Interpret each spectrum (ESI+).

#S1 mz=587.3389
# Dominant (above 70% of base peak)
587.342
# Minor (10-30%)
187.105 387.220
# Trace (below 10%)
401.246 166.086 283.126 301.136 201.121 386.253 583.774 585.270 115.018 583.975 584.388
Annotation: C26H46N6O9, [M+H]+: desmethylenylnocardamine or an isomer (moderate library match). O=C1CCC(=O)N(O)CCCCCNC(=O)CCC(=O)N(O)CCCCNC(=O)CCC(=O)N(O)CCCCCN1. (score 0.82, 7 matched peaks). Eluted at 111 s.
Fragment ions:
- 587.342: precursor
- 387.220: C12H31N6O8+
- 301.136: C8H21N4O8+
- 166.086: C9H12NO2+

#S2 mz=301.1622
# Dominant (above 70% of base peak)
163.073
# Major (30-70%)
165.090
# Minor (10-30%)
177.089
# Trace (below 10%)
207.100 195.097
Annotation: Likely formula C11H20N6O4 ([M+H]+, ion C11H21N6O4+). Estimated probability 0.92. Eluted at 125 s.
Fragment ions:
- 207.100: C8H11N6O+ (C3H10O3 lost)
- 177.089: C9H11N3O+•
- 163.073: C6H7N6+ (C5H14O4 lost)
Ranked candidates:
- COCNc1nc(N(CO)COC)nc(N(CO)COC)n1 as [M+H-H2O]+ 18%
- COCNc1nc(NC(C)=O)nc(N(COC)COC)n1 as [M+H]+ 7%
- COCN(CO)c1nc(NCO)nc(N(COC)COC)n1 as [M+H-H2O]+ 6%
- COCNc1nc(N(C)COC)nc(N(C=O)COC)n1 as [M+H]+ 4%
- other 65%

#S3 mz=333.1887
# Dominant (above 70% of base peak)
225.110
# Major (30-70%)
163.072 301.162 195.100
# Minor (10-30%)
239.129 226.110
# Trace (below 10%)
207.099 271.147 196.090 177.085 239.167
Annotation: Likely formula C12H24N6O5 ([M+H]+, ion C12H25N6O5+). Estimated probability 0.94. Eluted at 127 s.
Fragment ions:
- 301.162: C11H21N6O4+ (CH4O lost)
- 225.110: C10H15N3O3+•
- 207.099: C7H15N2O5+ (C5H10N4 lost)
Ranked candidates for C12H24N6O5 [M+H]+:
- COCN(COC)c1nc(NCO)nc(N(COC)COC)n1 47%
- COCNc1nc(N(CO)COC)nc(N(COC)COC)n1 30%
- other 23%

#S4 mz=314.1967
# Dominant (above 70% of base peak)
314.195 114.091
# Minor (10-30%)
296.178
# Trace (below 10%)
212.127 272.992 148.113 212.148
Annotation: Composition C16H28NO5+; not identified further. Estimated probability 0.95. Eluted at 129 s.
Fragment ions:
- 314.195: precursor
- 212.127: C11H18NO3+ (C5H10O2 lost)
- 148.113: C10H14N+ (C6H14O5 lost)
- 114.091: C6H12NO+

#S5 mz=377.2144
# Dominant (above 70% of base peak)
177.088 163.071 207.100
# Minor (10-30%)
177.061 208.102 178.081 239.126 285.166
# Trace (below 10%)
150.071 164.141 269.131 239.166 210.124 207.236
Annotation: [M+H]+ of C14H28N6O6: COCN(CO)c1nc(N(COC)COC)nc(N(COC)COC)n1. Class: Organonitrogen compounds. Estimated probability 0.91. Eluted at 151 s.
Fragment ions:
- 285.166: C11H21N6O3+ (C3H8O3 lost)
- 210.124: C10H16N3O2+ (C4H13N3O4 lost)
- 178.081: C5H12N3O4+ (C9H17N3O2 lost)
- 177.061: C4H9N4O4+
- 163.071: C5H11N2O4+
Ranked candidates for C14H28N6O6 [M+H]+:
- COCN(CO)c1nc(N(COC)COC)nc(N(COC)COC)n1 91%
- other 9%

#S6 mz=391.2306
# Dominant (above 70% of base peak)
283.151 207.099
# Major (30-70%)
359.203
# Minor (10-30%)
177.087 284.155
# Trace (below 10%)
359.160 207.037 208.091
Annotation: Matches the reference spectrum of Hexa(methoxymethyl)melamine. Formula C15H30N6O6, ion [M+H]+, structure COCN(COC)c1nc(N(COC)COC)nc(N(COC)COC)n1. (Organic nitrogen compounds > Organonitrogen compounds). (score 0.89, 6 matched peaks). Eluted at 164 s.
Fragment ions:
- 359.203: C14H27N6O5+ (CH4O lost)
- 283.151: C13H21N3O4+•
- 207.099: C8H11N6O+ (C7H20O5 lost)

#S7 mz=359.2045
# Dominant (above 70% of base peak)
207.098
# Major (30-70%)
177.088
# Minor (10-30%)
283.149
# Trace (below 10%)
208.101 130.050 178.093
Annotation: Composition C14H27N6O5+; not identified further. Class: Organonitrogen compounds. Estimated probability 0.97. Eluted at 167 s.
Fragment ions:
- 283.149: C11H19N6O3+ (C3H8O2 lost)
- 207.098: C7H15N2O5+ (C7H12N4 lost)
- 177.088: C7H9N6+ (C7H18O5 lost)
- 130.050: C5H8NO3+
Ranked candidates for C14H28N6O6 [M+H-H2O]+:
- COCN(CO)c1nc(N(COC)COC)nc(N(COC)COC)n1 30%
- other 70%

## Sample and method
Species: Salinispora arenicola
Mass spectrometer: 6520 Quadrupole Time-of-Flight LC/MS
Preparation in this study: Cultures grown in A1 medium, extracted with ethyl acetate at day 7 and 12; LC-MS on an Agilent 6520 Q-TOF, positive ionization.
Medium: A1 medium
Setting: isolation site: Sea of Cortez
Time: day 12
Strain: CNH_643
Extract: ethyl acetate
Data set: Salinispora chemotyping project
